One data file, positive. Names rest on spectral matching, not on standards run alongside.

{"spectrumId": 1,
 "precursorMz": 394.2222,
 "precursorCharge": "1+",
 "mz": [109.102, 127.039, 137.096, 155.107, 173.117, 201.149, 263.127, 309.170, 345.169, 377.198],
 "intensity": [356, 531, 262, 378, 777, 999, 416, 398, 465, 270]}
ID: Likely formula C21H28O6 ([M+NH4]+, ion C21H32NO6+). Observed at 473 s.
Annotated peaks: 309.170 C17H25O5+ loss of C4H7NO; 263.127 C15H19O4+ loss of C6H13NO2; 201.149 C11H21O3+ loss of C10H11NO3; 173.117 C9H17O3+; 155.107 C9H15O2+; 137.096 C9H13O+; 127.039 C6H7O3+; 109.102 C8H13+

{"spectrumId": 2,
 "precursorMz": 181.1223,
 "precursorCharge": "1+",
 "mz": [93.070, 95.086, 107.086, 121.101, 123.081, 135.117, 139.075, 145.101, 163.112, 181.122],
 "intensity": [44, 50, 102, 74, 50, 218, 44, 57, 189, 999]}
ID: Neutral formula C11H16O2 ([M+H]+); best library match Dihydroactinidiolide, SMILES CC1(C)CCCC2(C)OC(=O)C=C12. (Organoheterocyclic compounds > Benzofurans). Observed at 467 s.
Annotated peaks: 181.122 C11H17O2+ (precursor); 163.112 C11H15O+ loss of H2O; 145.101 C11H13+ loss of 2 H2O; 139.075 C8H11O2+ loss of C3H6; 135.117 C10H15+ loss of CH2O2; 123.081 C8H11O+ loss of C3H6O; 121.101 C9H13+ loss of C2H4O2; 107.086 C8H11+ loss of C3H6O2; 95.086 C7H11+ loss of C4H6O2; 93.070 C7H9+ loss of C4H8O2

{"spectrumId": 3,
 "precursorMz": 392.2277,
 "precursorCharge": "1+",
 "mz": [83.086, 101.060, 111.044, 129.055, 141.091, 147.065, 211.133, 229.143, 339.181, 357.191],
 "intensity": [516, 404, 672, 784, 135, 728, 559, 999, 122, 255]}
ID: Likely formula C18H30O8 ([M+NH4]+, ion C18H34NO8+). Observed at 466 s.
Annotated peaks: 357.191 C18H29O7+ loss of H2O + NH3; 339.181 C18H27O6+ loss of 2 H2O + NH3; 229.143 C12H21O4+ loss of C6H13NO4; 211.133 C12H19O3+ loss of C6H15NO5; 147.065 C6H11O4+; 141.091 C8H13O2+; 129.055 C6H9O3+; 111.044 C6H7O2+; 101.060 C5H9O2+; 83.086 C6H11+
Possible structures for C18H30O8 [M+NH4]+ (probability): 6-[6-(5-carboxypentanoyloxy)hexoxy]-6-oxohexanoic acid, O=C(O)CCCCC(=O)OCCCCCCOC(=O)CCCCC(=O)O, p=0.16; 6-[4-(5-carboxypentanoyloxy)hexoxy]-6-oxohexanoic acid, CCC(CCCOC(=O)CCCCC(=O)O)OC(=O)CCCCC(=O)O, p=0.04; CC(CCCOC(=O)CCCCC(=O)O)COC(=O)CCCCC(=O)O, p=0.04; 6-[5-(5-carboxypentanoyloxy)hexoxy]-6-oxohexanoic acid, CC(CCCCOC(=O)CCCCC(=O)O)OC(=O)CCCCC(=O)O, p=0.04; CC(CCOC(=O)CCCCC(=O)O)CCOC(=O)CCCCC(=O)O, p=0.03; something else, p=0.69

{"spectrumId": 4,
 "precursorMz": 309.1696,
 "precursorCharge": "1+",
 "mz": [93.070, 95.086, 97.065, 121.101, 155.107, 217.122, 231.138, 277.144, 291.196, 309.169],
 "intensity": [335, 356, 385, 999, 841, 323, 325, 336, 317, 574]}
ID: Tentative composition C17H25O5+. Possibly an in-source product of scan 1. Observed at 474 s.
Annotated peaks: 309.169 C17H25O5+ (precursor); 277.144 C16H21O4+ loss of CH4O; 231.138 C15H19O2+ loss of C2H6O3; 217.122 C14H17O2+ loss of C3H8O3; 155.107 C9H15O2+ loss of C8H10O3; 121.101 C9H13+ loss of C8H12O5; 97.065 C6H9O+; 95.086 C7H11+; 93.070 C7H9+

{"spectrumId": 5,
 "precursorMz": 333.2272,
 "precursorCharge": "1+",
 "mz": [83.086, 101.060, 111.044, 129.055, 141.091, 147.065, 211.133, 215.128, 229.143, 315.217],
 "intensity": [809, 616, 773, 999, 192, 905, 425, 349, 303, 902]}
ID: Likely formula C17H32O6 ([M+H]+, ion C17H33O6+). Likely class: Fatty Acyls. Observed at 457 s.
Annotated peaks: 315.217 C17H31O5+ loss of H2O; 229.143 C12H21O4+ loss of C5H12O2; 215.128 C11H19O4+ loss of C6H14O2; 147.065 C6H11O4+ loss of C11H22O2; 141.091 C8H13O2+ loss of C9H20O4; 129.055 C6H9O3+; 111.044 C6H7O2+; 101.060 C5H9O2+; 83.086 C6H11+

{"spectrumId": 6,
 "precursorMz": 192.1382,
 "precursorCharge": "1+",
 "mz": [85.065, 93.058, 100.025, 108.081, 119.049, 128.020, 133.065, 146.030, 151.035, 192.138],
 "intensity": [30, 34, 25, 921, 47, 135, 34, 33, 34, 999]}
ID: Likely formula C12H17NO ([M+H]+, ion C12H18NO+). Likely class: Benzene and substituted derivatives. Observed at 450 s.
Annotated peaks: 192.138 C12H18NO+ (precursor); 119.049 C8H7O+ loss of C4H11N; 108.081 C7H10N+ loss of C5H8O
Possible structures for C12H17NO [M+H]+ (probability): N-(4-methylphenyl)pentanamide, CCCCC(=O)Nc1ccc(C)cc1, p=0.22; 3-methyl-N-(4-methylphenyl)butanamide, Cc1ccc(NC(=O)CC(C)C)cc1, p=0.15; something else, p=0.63

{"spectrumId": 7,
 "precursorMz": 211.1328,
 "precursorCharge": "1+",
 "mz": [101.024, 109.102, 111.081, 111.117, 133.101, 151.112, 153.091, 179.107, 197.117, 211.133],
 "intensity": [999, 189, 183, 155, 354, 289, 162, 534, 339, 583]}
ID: Ion formula C12H19O3+; adduct and structure open. Observed at 474 s.
Annotated peaks: 211.133 C12H19O3+ (precursor); 197.117 C11H17O3+ loss of CH2; 179.107 C11H15O2+ loss of CH4O; 153.091 C9H13O2+ loss of C3H6O; 151.112 C10H15O+ loss of C2H4O2; 133.101 C10H13+ loss of C2H6O3; 111.117 C8H15+ loss of C4H4O3; 111.081 C7H11O+ loss of C5H8O2; 109.102 C8H13+ loss of C4H6O3; 101.024 C4H5O3+ loss of C8H14

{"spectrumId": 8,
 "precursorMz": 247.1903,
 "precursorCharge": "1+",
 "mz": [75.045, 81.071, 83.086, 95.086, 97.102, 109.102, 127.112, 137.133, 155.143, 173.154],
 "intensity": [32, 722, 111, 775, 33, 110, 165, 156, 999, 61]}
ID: Likely formula C13H26O4 ([M+H]+, ion C13H27O4+). Observed at 451 s.
Annotated peaks: 173.154 C10H21O2+ loss of C3H6O2; 155.143 C10H19O+ loss of C3H8O3; 137.133 C10H17+ loss of C3H10O4; 127.112 C8H15O+ loss of C5H12O3; 109.102 C8H13+ loss of C5H14O4; 95.086 C7H11+ loss of C6H16O4; 83.086 C6H11+ loss of C7H16O4; 81.071 C6H9+ loss of C7H18O4

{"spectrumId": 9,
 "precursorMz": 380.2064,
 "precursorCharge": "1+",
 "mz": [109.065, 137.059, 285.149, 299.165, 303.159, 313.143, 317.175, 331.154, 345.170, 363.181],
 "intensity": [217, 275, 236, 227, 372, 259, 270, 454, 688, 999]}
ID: Likely formula C20H26O6 ([M+NH4]+, ion C20H30NO6+). Observed at 473 s.
Annotated peaks: 363.181 C20H27O6+ loss of NH3; 345.170 C20H25O5+ loss of H2O + NH3; 331.154 C19H23O5+ loss of CH7NO; 317.175 C19H25O4+ loss of CH5NO2; 313.143 C19H21O4+ loss of CH9NO2; 303.159 C18H23O4+ loss of C2H7NO2; 299.165 C19H23O3+ loss of CH7NO3; 285.149 C18H21O3+ loss of C2H9NO3; 137.059 C8H9O2+; 109.065 C7H9O+

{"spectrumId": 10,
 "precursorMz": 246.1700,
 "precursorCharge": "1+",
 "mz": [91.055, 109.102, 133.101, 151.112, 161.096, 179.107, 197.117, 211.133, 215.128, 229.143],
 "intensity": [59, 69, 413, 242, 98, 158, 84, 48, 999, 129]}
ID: Ion formula C12H24NO4+; adduct and structure open. Observed at 473 s.
Annotated peaks: 229.143 C12H21O4+ loss of NH3; 215.128 C11H19O4+ loss of CH5N; 211.133 C12H19O3+ loss of H2O + NH3; 197.117 C11H17O3+ loss of CH7NO; 179.107 C11H15O2+ loss of CH9NO2; 161.096 C11H13O+ loss of CH11NO3; 151.112 C10H15O+ loss of C2H9NO3; 133.101 C10H13+ loss of C2H11NO4; 109.102 C8H13+ loss of C4H11NO4; 91.055 C7H7+ loss of C5H17NO4

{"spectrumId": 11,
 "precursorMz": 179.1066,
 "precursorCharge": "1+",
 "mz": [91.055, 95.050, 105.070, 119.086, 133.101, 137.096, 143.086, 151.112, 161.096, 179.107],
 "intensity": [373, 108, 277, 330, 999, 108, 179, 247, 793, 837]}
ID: Ion formula C11H15O2+; adduct and structure open. Co-elutes with scan 7, which gives this ion as a fragment: possibly formed in the source. Observed at 475 s.
Annotated peaks: 179.107 C11H15O2+ (precursor); 161.096 C11H13O+ loss of H2O; 151.112 C10H15O+ loss of CO; 143.086 C11H11+ loss of 2 H2O; 137.096 C9H13O+ loss of C2H2O; 133.101 C10H13+ loss of CH2O2; 119.086 C9H11+ loss of C2H4O2; 105.070 C8H9+ loss of C3H6O2; 95.050 C6H7O+ loss of C5H8O; 91.055 C7H7+ loss of C4H8O2

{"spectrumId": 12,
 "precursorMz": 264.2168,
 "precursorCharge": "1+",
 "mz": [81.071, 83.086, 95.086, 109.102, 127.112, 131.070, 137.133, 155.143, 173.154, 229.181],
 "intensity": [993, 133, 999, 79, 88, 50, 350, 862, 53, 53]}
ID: Likely formula C13H26O4 ([M+NH4]+, ion C13H30NO4+). Observed at 450 s.
Annotated peaks: 229.181 C13H25O3+ loss of H2O + NH3; 173.154 C10H21O2+ loss of C3H9NO2; 155.143 C10H19O+ loss of C3H11NO3; 137.133 C10H17+ loss of C3H13NO4; 131.070 C6H11O3+ loss of C7H19NO; 127.112 C8H15O+ loss of C5H15NO3; 109.102 C8H13+ loss of C5H17NO4; 95.086 C7H11+ loss of C6H19NO4; 83.086 C6H11+ loss of C7H19NO4; 81.071 C6H9+ loss of C7H21NO4

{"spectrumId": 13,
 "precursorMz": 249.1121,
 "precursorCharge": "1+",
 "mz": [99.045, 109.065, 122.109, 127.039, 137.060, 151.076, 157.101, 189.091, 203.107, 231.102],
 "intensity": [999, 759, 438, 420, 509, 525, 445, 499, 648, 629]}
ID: Ion formula C14H17O4+; adduct and structure open. Observed at 473 s.
Annotated peaks: 231.102 C14H15O3+ loss of H2O; 203.107 C13H15O2+ loss of CH2O2; 189.091 C12H13O2+ loss of C2H4O2; 157.101 C12H13+ loss of C2H4O4; 151.076 C9H11O2+ loss of C5H6O2; 137.060 C8H9O2+ loss of C6H8O2; 127.039 C6H7O3+ loss of C8H10O; 109.065 C7H9O+ loss of C7H8O3; 99.045 C5H7O2+ loss of C9H10O2

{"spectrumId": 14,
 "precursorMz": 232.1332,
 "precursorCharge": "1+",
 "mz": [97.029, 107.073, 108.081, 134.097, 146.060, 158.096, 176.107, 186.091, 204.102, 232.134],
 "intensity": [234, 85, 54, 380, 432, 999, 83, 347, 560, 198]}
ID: Likely formula C14H17NO2 ([M+H]+, ion C14H18NO2+). Observed at 469 s.
Annotated peaks: 232.134 C14H18NO2+ (precursor); 204.102 C12H14NO2+ loss of C2H4; 186.091 C12H12NO+ loss of C2H6O; 176.107 C11H14NO+ loss of C3H4O; 158.096 C11H12N+ loss of C3H6O2; 146.060 C9H8NO+ loss of C5H10O; 134.097 C9H12N+ loss of C5H6O2; 108.081 C7H10N+ loss of C7H8O2; 97.029 C5H5O2+ loss of C9H13N

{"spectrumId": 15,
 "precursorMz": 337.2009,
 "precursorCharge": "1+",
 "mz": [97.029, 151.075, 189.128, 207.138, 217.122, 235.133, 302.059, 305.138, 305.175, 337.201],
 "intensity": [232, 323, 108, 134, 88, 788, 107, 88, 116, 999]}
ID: Likely formula C19H28O5 ([M+H]+, ion C19H29O5+). Observed at 474 s.
Annotated peaks: 337.201 C19H29O5+ (precursor); 305.175 C18H25O4+ loss of CH4O; 235.133 C14H19O3+ loss of C5H10O2; 217.122 C14H17O2+ loss of C5H12O3; 207.138 C13H19O2+ loss of C6H10O3; 189.128 C13H17O+ loss of C6H12O4; 151.075 C9H11O2+ loss of C10H18O3; 97.029 C5H5O2+

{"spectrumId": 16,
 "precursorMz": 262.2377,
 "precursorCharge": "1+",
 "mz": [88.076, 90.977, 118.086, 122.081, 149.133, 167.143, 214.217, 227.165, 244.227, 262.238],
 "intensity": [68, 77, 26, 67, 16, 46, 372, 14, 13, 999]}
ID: Tentative composition C14H32NO3+. Observed at 448 s.
Annotated peaks: 262.238 C14H32NO3+ (precursor); 214.217 C13H28NO+ loss of CH4O2; 167.143 C11H19O+ loss of C3H13NO2; 149.133 C11H17+ loss of C3H15NO3; 122.081 C4H12NO3+ loss of C10H20; 118.086 C5H12NO2+ loss of C9H20O; 88.076 C4H10NO+ loss of C10H22O2

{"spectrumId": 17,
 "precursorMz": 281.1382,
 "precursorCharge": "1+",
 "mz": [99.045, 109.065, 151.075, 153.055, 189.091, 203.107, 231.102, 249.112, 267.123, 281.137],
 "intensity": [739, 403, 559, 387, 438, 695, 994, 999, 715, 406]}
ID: Likely formula C15H20O5 ([M+H]+, ion C15H21O5+). Observed at 472 s.
Annotated peaks: 281.137 C15H21O5+ (precursor); 267.123 C14H19O5+ loss of CH2; 249.112 C14H17O4+ loss of CH4O; 231.102 C14H15O3+ loss of CH6O2; 203.107 C13H15O2+ loss of C2H6O3; 189.091 C12H13O2+ loss of C3H8O3; 153.055 C8H9O3+ loss of C7H12O2; 151.075 C9H11O2+ loss of C6H10O3; 109.065 C7H9O+ loss of C8H12O4; 99.045 C5H7O2+ loss of C10H14O3

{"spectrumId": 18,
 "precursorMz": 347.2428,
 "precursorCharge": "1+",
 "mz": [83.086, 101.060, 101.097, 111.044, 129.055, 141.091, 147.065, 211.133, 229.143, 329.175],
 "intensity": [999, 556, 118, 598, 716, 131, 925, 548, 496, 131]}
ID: Likely formula C18H34O6 ([M+H]+, ion C18H35O6+). Likely class: Fatty Acyls. Observed at 470 s.
Annotated peaks: 229.143 C12H21O4+ loss of C6H14O2; 147.065 C6H11O4+; 141.091 C8H13O2+; 129.055 C6H9O3+; 111.044 C6H7O2+; 101.097 C6H13O+; 101.060 C5H9O2+; 83.086 C6H11+
Possible structures for C18H34O6 [M+H]+ (probability): bis(6-hydroxyhexyl) hexanedioate, O=C(CCCCC(=O)OCCCCCCO)OCCCCCCO, p=0.20; something else, p=0.80

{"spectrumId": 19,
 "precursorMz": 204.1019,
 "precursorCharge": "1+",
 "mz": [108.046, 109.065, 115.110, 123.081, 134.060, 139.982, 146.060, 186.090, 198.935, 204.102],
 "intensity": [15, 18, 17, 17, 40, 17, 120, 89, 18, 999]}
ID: Ion formula C12H14NO2+; adduct and structure open. Another ion of the same compound would help confirm this. Observed at 451 s.
Annotated peaks: 204.102 C12H14NO2+ (precursor); 146.060 C9H8NO+ loss of C3H6O; 134.060 C8H8NO+ loss of C4H6O; 123.081 C8H11O+ loss of C4H3NO; 109.065 C7H9O+ loss of C5H5NO

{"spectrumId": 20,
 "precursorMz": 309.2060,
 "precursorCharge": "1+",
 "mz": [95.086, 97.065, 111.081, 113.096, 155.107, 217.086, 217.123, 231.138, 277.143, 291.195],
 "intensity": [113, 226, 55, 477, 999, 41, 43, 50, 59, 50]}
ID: Ion formula C18H29O4+; adduct and structure open. Observed at 471 s.
Annotated peaks: 291.195 C18H27O3+ loss of H2O; 231.138 C15H19O2+ loss of C3H10O2; 155.107 C9H15O2+ loss of C9H14O2; 113.096 C7H13O+ loss of C11H16O3; 111.081 C7H11O+ loss of C11H18O3; 97.065 C6H9O+; 95.086 C7H11+

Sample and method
Source given for the study: environmental samples
MS platform: Q Exactive
Preparation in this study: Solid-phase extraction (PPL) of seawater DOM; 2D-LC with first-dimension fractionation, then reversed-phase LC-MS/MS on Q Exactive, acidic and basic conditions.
Setting: surface seawater, pier
Material: seawater dissolved organic matter
Method: acidic mobile phase
Dataset: 2D-DOM I
MassIVE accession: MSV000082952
